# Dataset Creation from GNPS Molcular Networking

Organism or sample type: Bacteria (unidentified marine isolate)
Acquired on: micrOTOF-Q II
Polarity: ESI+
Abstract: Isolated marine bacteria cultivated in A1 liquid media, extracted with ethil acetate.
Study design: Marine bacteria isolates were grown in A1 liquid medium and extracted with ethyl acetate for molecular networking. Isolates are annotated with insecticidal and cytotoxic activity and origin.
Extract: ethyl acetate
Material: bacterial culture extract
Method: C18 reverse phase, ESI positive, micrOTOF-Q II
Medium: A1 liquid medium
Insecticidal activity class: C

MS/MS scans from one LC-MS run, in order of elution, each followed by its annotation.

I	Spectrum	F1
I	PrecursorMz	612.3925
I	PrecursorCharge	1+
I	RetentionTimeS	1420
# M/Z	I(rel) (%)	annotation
415.302	100	C23H43O6+
397.295	31
416.308	28
287.233	10	C20H31O+
398.298	6
417.303	6
97.024	5
Result: Ion C29H58NO12+, likely [M+NH4]+ of C29H54O12; structure open. Estimated probability 0.96.

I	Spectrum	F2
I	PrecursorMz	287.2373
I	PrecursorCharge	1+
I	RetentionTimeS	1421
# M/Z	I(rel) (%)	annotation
105.068	100	C8H9+
111.078	98	C7H11O+
287.236	87	precursor
269.227	65	C20H29+
91.050	42
119.083	34	C9H11+
95.079	29
107.088	28
109.097	26
117.068	23	C9H9+
Result: Composition C20H31O+; not identified further. Estimated probability 0.99.

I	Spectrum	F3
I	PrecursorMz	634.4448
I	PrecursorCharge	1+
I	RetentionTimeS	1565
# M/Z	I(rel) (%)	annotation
634.448	100	precursor
617.422	89	C33H61O10+
618.424	38
133.083	28
491.282	22	C24H43O10+
121.063	18	C8H9O+
291.229	18	C19H31O2+
335.255	11	C21H35O3+
619.427	8
492.288	6
Result: Composition C33H64NO10+; not identified further. Estimated probability 0.91.

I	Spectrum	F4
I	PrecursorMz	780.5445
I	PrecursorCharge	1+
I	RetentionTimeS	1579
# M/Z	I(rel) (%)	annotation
780.541	100	precursor
763.514	17	C40H75O13+
764.517	11	C39H74NO13+
305.242	6
261.217	5	C18H29O+
765.515	3
133.085	2	C6H13O3+
121.062	2
262.223	1
309.183	1	C21H25O2+
Result: Composition C40H78NO13+; not identified further. Estimated probability 0.96.

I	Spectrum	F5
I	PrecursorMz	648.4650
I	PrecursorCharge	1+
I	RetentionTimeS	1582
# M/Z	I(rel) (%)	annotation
648.464	100
631.439	60	C34H63O10+
632.441	21
305.245	9	C20H33O2+
491.283	7	C24H43O10+
349.269	6	C22H37O3+
633.444	5
555.375	5
613.421	4	C34H61O9+
121.064	4	C8H9O+
Result: Composition C34H66NO10+; not identified further. Estimated probability 0.93.

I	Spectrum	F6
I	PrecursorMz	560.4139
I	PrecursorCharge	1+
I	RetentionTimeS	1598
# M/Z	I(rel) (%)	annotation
543.384	100	C30H55O8+
403.228	55	C20H35O8+
560.412	44	precursor
544.383	30	C29H54NO8+
305.247	22	C20H33O2+
291.230	18	C19H31O2+
133.086	11
404.232	10
121.064	10	C8H9O+
349.269	9
Result: Composition C30H58NO8+; not identified further. Estimated probability 0.94.

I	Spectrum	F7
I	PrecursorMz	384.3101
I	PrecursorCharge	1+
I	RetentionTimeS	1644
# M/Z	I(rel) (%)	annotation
291.229	100	C19H31O2+
121.063	51	C8H9O+
292.233	25
165.089	19	C10H13O2+
103.049	18
91.051	14
107.047	13
119.076	9
105.067	8	C8H9+
93.065	7
Result: Ion C22H42NO4+, likely [M+NH4]+ of C22H38O4; structure open. Estimated probability 0.92.
Ranked candidates for C22H38O4 [M+NH4]+: 1-[2-[2-(2-methoxyethoxy)ethoxy]ethoxy]-4-nonylbenzene, CCCCCCCCCc1ccc(OCCOCCOCCOC)cc1, p=46%; other, p=54%

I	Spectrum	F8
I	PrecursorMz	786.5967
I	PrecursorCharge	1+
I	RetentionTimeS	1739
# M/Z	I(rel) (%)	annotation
786.597	100	precursor
184.072	9	C5H15NO4P+
124.997	8
104.104	4
98.987	2
109.099	1
339.285	1	C21H39O3+
769.489	1
353.235	1
357.140	1
Result: PC 36:2, C44H84NO8P, [M+H]+; phosphatidylcholine by its class-specific fragments.

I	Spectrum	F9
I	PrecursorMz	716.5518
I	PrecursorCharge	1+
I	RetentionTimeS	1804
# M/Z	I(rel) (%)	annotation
716.548	100	precursor
699.521	33	C36H75O12+
700.525	15
503.309	4	C22H47O12+
133.084	4	C6H13O3+
329.299	3
285.276	3	C18H37O2+
701.531	3
117.088	2
611.459	1
Result: Composition C36H78NO12+; not identified further. Likely class: Organooxygen compounds. Estimated probability 0.98.

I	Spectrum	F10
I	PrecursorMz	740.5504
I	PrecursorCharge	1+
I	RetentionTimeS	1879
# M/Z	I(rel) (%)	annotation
309.277	100	C20H37O2+
740.546	64	precursor
310.280	19
723.519	16	C38H75O12+
724.526	13
Result: Ion C38H78NO12+, likely [M+NH4]+ of C38H74O12; structure open. Likely class: Fatty Acyls. Estimated probability 0.92.
Ranked candidates for C38H74O12 [M+NH4]+: CCCCCCCCC=CCCCCCCCC(=O)OCCOCCOCCOCCOCCOCCOCCOCCOCCOCCO (in silico), p=19%; other, p=81%

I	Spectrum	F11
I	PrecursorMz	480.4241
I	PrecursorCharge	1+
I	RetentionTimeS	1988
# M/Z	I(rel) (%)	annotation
463.395	100	C26H55O6+
464.399	24
133.084	13
313.308	12
419.366	5
465.404	5
357.341	4
Result: Ion C26H58NO6+, likely [M+NH4]+ of C26H54O6; structure open. Likely class: Organooxygen compounds. Estimated probability 0.96.
Ranked candidates for C26H54O6 [M+NH4]+: 2-[2-[2-[2-(2-hexadecoxyethoxy)ethoxy]ethoxy]ethoxy]ethanol, CCCCCCCCCCCCCCCCOCCOCCOCCOCCOCCO, p=46%; other, p=54%

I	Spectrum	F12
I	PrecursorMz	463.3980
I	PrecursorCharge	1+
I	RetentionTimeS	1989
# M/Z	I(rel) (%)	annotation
419.371	100	C24H51O5+
420.379	17
111.117	16	C8H15+
101.063	16
285.269	15
97.060	14
139.144	13
281.105	13
297.002	11
364.037	10
Result: Composition C26H55O6+; not identified further. This ion alone may not settle the call. Estimated probability 0.95.
